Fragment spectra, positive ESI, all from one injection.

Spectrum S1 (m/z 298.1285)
MID-SIZE PEAKS, 10–50 %: 70.065 [C4H8N+]; 72.081 [C4H10N+]; 84.081 [C5H10N+]; 86.096 [C5H12N+]; 91.054 [C7H7+]; 110.071; 120.081 [C8H10N+ (loss of C6H10O6)]; 130.065 [C9H8N+ (loss of C5H12O6)]; 131.058; 132.081 [C9H10N+ (loss of C5H10O6)]; 198.092 [C13H12NO+ (loss of CH8O5)]; 216.102 [C13H14NO2+ (loss of CH6O4)]; 252.123 [C13H18NO4+ (loss of CH2O2)]; 263.111; 281.121 | BIG PEAKS, > 50 %: 234.112 [C13H16NO3+ (loss of CH2O2 + H2O)]; 262.107 [C14H16NO4+ (loss of 2 H2O)]; 280.118 [C14H18NO5+ (loss of H2O)]
Ion C14H20NO6+, likely [M+H]+ of C14H19NO6; structure open. Likely class: Carboxylic acids and derivatives. Confidence 0.95. Retention time: 33 s.
Candidates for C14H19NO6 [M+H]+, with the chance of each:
  O=C(O)C(Cc1ccccc1)NCC1(O)OCC(O)C1O, p=0.24
  O=C(O)C(Cc1ccccc1)NCC(=O)C(O)C(O)CO, p=0.19
  something else, p=0.57

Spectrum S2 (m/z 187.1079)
SMALL PEAKS, ≤ 10 %: 84.044 [C4H6NO+ (loss of C4H9NO2)]; 117.074; 117.102 [C5H13N2O+ (loss of C3H2O2)]; 118.086 [C5H12NO2+ (loss of C3H3NO)]; 124.037; 126.091 [C7H12NO+ (loss of CH3NO2)]; 128.071 [C6H10NO2+ (loss of C2H5NO)]; 129.102 [C6H13N2O+ (loss of C2H2O2)]; 130.086 [C6H12NO2+ (loss of C2H3NO)]; 169.061 | MID-SIZE PEAKS, 10–50 %: 84.081 [C5H10N+ (loss of C3H5NO3)]; 86.096 [C5H12N+ (loss of C3H3NO3)]; 100.076 [C5H10NO+ (loss of C3H5NO2)]; 171.149; 187.108 [precursor] | BIG PEAKS, > 50 %: 70.065 [C4H8N+ (loss of C4H7NO3)]; 72.081 [C4H10N+ (loss of C4H5NO3)]; 116.071 [C5H10NO2+ (loss of C3H5NO)]
The ion is C8H15N2O3+. Likely class: Carboxylic acids and derivatives. Confidence 1.00. Retention time: 16 s.

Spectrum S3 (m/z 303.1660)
SMALL PEAKS, ≤ 10 %: 70.065 [C4H8N+]; 72.081 [C4H10N+]; 84.081 [C5H10N+]; 88.039 [C3H6NO2+]; 110.071 [C5H8N3+ (loss of C7H15NO5)]; 129.102 [C6H13N2O+ (loss of C6H10N2O4)]; 134.064; 141.103 [C7H13N2O+ (loss of C5H10N2O4)]; 144.121; 156.102 [C8H14NO2+ (loss of C4H9N3O3)]; 202.127; 229.118 [C10H17N2O4+ (loss of C2H6N2O)] | MID-SIZE PEAKS, 10–50 %: 87.055 [C3H7N2O+]; 171.113 [C8H15N2O2+ (loss of C4H8N2O3)] | BIG PEAKS, > 50 %: 86.096 [C5H12N+]; 133.061 [C4H9N2O3+ (loss of C8H14N2O2)]; 143.118 [C7H15N2O+ (loss of C5H8N2O4)]; 201.124 [C9H17N2O3+ (loss of C3H6N2O2)]
Ion C12H23N4O5+, likely [M+H]+ of C12H22N4O5; structure open. Confidence 0.97. Retention time: 24 s.

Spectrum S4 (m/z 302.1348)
MID-SIZE PEAKS, 10–50 %: 84.081 [C5H10N+]; 89.042; 110.071 [C5H8N3+ (loss of C7H12O6)]; 116.071 [C5H10NO2+ (loss of C7H10N2O4)]; 129.102 [C6H13N2O+ (loss of C6H7NO5)]; 133.061 [C4H9N2O3+ (loss of C8H11NO3)]; 142.123 [C8H16NO+ (loss of C4H4N2O5)]; 143.118 [C7H15N2O+ (loss of C5H5NO5)]; 156.077 [C6H10N3O2+ (loss of C6H10O4)]; 158.092 [C6H12N3O2+ (loss of C6H8O4)]; 171.149 [C9H19N2O+ (loss of C3HNO5)]; 203.103 [C8H15N2O4+ (loss of C4H5NO2)]; 256.129 [C11H18N3O4+ (loss of CH2O2)]; 257.113 [C11H17N2O5+ (loss of CH3NO)] | BIG PEAKS, > 50 %: 70.065 [C4H8N+]; 72.081 [C4H10N+]; 86.096 [C5H12N+]; 302.135 [precursor]
Ion C12H20N3O6+, likely [M+H]+ of C12H19N3O6; structure open. Confidence 0.75. Retention time: 19 s.
Candidates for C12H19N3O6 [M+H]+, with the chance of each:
  Glypromate, NCC(=O)N1CCCC1C(=O)NC(CCC(=O)O)C(=O)O, p=0.31
  Pro-Gly-Glu, O=C(O)CCC(NC(=O)CNC(=O)C1CCCN1)C(=O)O, p=0.04
  something else, p=0.65

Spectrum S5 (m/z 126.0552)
SMALL PEAKS, ≤ 10 %: 56.965; 81.034 [C5H5O+ (loss of CH3NO)]; 82.065 [C5H8N+ (loss of CO2)]; 109.029 [C6H5O2+ (loss of NH3)]; 109.048; 120.981 | MID-SIZE PEAKS, 10–50 %: 80.050 [C5H6N+ (loss of CH2O2)]; 102.970; 126.055 [precursor] | BIG PEAKS, > 50 %: 84.960; 108.044 [C6H6NO+ (loss of H2O)]
Ion C6H8NO2+, likely [M+H]+ of C6H7NO2; structure open. Likely class: Phenols. Confidence 0.96. Retention time: 43 s.
Candidates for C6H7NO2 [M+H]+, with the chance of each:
  4-aminobenzene-1,3-diol, Nc1ccc(O)cc1O, p=0.15
  4-Aminocatechol, Nc1ccc(O)c(O)c1, p=0.12
  3-aminobenzene-1,2-diol, Nc1cccc(O)c1O, p=0.07
  2-aminobenzene-1,3-diol, Nc1c(O)cccc1O, p=0.05
  aminohydroquinone, Nc1cc(O)ccc1O, p=0.04
  something else, p=0.57

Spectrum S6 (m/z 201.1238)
SMALL PEAKS, ≤ 10 %: 87.100; 114.091 [C6H12NO+ (loss of C3H5NO2)]; 126.092 [C7H12NO+ (loss of C2H5NO2)]; 127.039 [C6H7O3+ (loss of C3H10N2)]; 132.102 [C6H14NO2+ (loss of C3H3NO)]; 141.102 [C7H13N2O+ (loss of C2H4O2)]; 155.118 [C8H15N2O+ (loss of CH2O2)]; 156.102 [C8H14NO2+ (loss of CH3NO)]; 174.132 | MID-SIZE PEAKS, 10–50 %: 60.045 [C2H6NO+ (loss of C7H11NO2)]; 84.044 [C4H6NO+ (loss of C5H11NO2)]; 87.055 [C3H7N2O+ (loss of C6H10O2)]; 128.107 [C7H14NO+ (loss of C2H3NO2)]; 153.102 [C8H13N2O+ (loss of CH4O2)]; 183.113 [C9H15N2O2+ (loss of H2O)]; 201.124 [precursor] | BIG PEAKS, > 50 %: 86.096 [C5H12N+ (loss of C4H5NO3)]; 173.129 [C8H17N2O2+ (loss of CO)]
The ion is C9H17N2O3+. Likely class: Carboxylic acids and derivatives. Confidence 1.00. Retention time: 37 s.

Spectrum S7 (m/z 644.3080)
SMALL PEAKS, ≤ 10 %: 141.103 [C7H13N2O+]; 183.077 [C8H11N2O3+]; 209.129 [C11H17N2O2+]; 309.155; 310.128 [C15H20NO6+]; 331.115 | MID-SIZE PEAKS, 10–50 %: 101.107 [C5H13N2+]; 130.087 [C6H12NO2+]; 226.155 [C11H20N3O2+]; 245.169; 266.113 [C12H16N3O4+]; 330.112 [C13H20N3O5S+] | BIG PEAKS, > 50 %: 56.050 [C3H6N+]; 70.065 [C4H8N+]; 84.081 [C5H10N+]; 129.102 [C6H13N2O+]; 147.113 [C6H15N2O2+]; 244.166 [C11H22N3O3+]
Ion C27H46N7O9S+, likely [M+H]+ of C27H45N7O9S; structure open. Likely class: Polypeptides. Confidence 0.93. Retention time: 29 s.

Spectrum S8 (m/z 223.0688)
MID-SIZE PEAKS, 10–50 %: 56.050 [C3H6N+ (loss of C5H6NNaO4)]; 72.081 [C4H10N+ (loss of C4H2NNaO4)]; 86.096 [C5H12N+ (loss of C3NNaO4)]; 104.053; 110.071; 123.055 [C6H7N2O+ (loss of C2H5NaO3)]; 126.055 [C6H8NO2+ (loss of C2H4NNaO2)]; 129.102; 130.086 [C6H12NO2+ (loss of C2NNaO2)]; 151.087; 178.087; 179.082; 197.093; 206.082; 207.113 | BIG PEAKS, > 50 %: 70.065 [C4H8N+ (loss of C4H4NNaO4)]; 84.081 [C5H10N+ (loss of C3H2NNaO4)]; 223.069 [precursor]
The ion is C8H12N2NaO4+. This ion alone may not settle the call. Confidence 0.94. Retention time: 22 s.

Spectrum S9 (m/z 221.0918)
MID-SIZE PEAKS, 10–50 %: 70.065 [C4H8N+ (loss of C7H5NO3)]; 72.081; 84.081 [C5H10N+ (loss of C6H3NO3)]; 86.097; 108.045 [C6H6NO+ (loss of C5H7NO2)]; 110.071; 129.102; 130.065 [C9H8N+ (loss of C2H5NO3)]; 132.045 [C8H6NO+ (loss of C3H7NO2)]; 157.076 [C10H9N2+ (loss of CH2O2 + H2O)]; 162.055 [C9H8NO2+ (loss of C2H5NO)]; 171.076 [C7H11N2O3+ (loss of C4H2)]; 176.090; 204.066 [C11H10NO3+ (loss of NH3)]; 221.092 [precursor] | BIG PEAKS, > 50 %: 158.060 [C10H8NO+ (loss of CH5NO2)]; 175.087 [C10H11N2O+ (loss of CH2O2)]; 203.082 [C11H11N2O2+ (loss of H2O)]
Ion C11H13N2O3+, likely [M+H]+ of C11H12N2O3; structure open. Confidence 0.91. Retention time: 25 s.
Candidates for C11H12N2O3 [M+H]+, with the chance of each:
  Oxindolylalanine, NC(CC1C(=O)Nc2ccccc21)C(=O)O, p=0.38
  2-amino-3-(3-hydroxyindol-3-yl)propanoic acid, NC(CC1(O)C=Nc2ccccc21)C(=O)O, p=0.06
  O=CC1CC2(O)c3ccccc3NC2(O)N1, p=0.04
  something else, p=0.52

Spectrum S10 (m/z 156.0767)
SMALL PEAKS, ≤ 10 %: 83.060; 95.060 [C5H7N2+ (loss of CH3NO2)]; 111.075; 130.063 | MID-SIZE PEAKS, 10–50 %: 74.097; 156.077 [precursor] | BIG PEAKS, > 50 %: 110.071 [C5H8N3+ (loss of CH2O2)]
The ion is C6H10N3O2+. Likely class: Carboxylic acids and derivatives. Confidence 1.00. Retention time: 13 s.

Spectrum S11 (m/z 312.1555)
SMALL PEAKS, ≤ 10 %: 97.028 [C5H5O2+]; 156.077 [C6H10N3O2+ (loss of C8H12O3)]; 215.139 [C10H19N2O3+ (loss of C4H3NO2)] | MID-SIZE PEAKS, 10–50 %: 72.081 [C4H10N+]; 74.060 [C3H8NO+]; 84.044 [C4H6NO+]; 84.081 [C5H10N+]; 86.097 [C5H12N+]; 102.055 [C4H8NO2+]; 110.071 [C5H8N3+]; 116.071 [C5H10NO2+ (loss of C9H12N2O3)]; 129.102 [C6H13N2O+ (loss of C8H9NO4)]; 183.113 [C9H15N2O2+ (loss of C5H7NO3)]; 197.129 [C10H17N2O2+ (loss of C4H5NO3)]; 201.124 [C9H17N2O3+ (loss of C5H5NO2)]; 312.155 [precursor] | BIG PEAKS, > 50 %: 70.065 [C4H8N+]; 169.134 [C9H17N2O+ (loss of C5H5NO4)]
The ion is C14H22N3O5+. Confidence 0.92. Retention time: 45 s.

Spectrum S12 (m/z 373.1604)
SMALL PEAKS, ≤ 10 %: 129.102 [C6H13N2O+]; 143.118 [C7H15N2O+]; 195.113 [C10H15N2O2+ (loss of C6H10O6)]; 220.061 | MID-SIZE PEAKS, 10–50 %: 70.065 [C4H8N+]; 72.081 [C4H10N+]; 84.044 [C4H6NO+]; 84.081 [C5H10N+]; 86.096 [C5H12N+]; 118.086 [C5H12NO2+]; 130.087 [C6H12NO2+]; 230.122; 307.129 [C15H19N2O5+ (loss of CH6O3)]; 337.140 [C16H21N2O6+ (loss of 2 H2O)] | BIG PEAKS, > 50 %: 97.028 [C5H5O2+]; 183.113 [C9H15N2O2+ (loss of C7H10O6)]; 192.066 [C10H10NO3+ (loss of C6H15NO5)]; 229.118 [C10H17N2O4+ (loss of C6H8O4)]
Ion formula probably C16H25N2O8+. Confidence 0.80. Retention time: 32 s.

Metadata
Source: Lactobacillus acidophilus
Instrument: Q Exactive
Preparation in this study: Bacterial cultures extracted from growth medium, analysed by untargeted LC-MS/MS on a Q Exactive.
This injection: strain: G000011985 | Lactobacillus acidophilus ATCC 832; treatment: no bile acids (control); material: bacterial culture; time: 72 h
Project: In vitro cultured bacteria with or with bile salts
Tags: Bile acids, Mono-culture
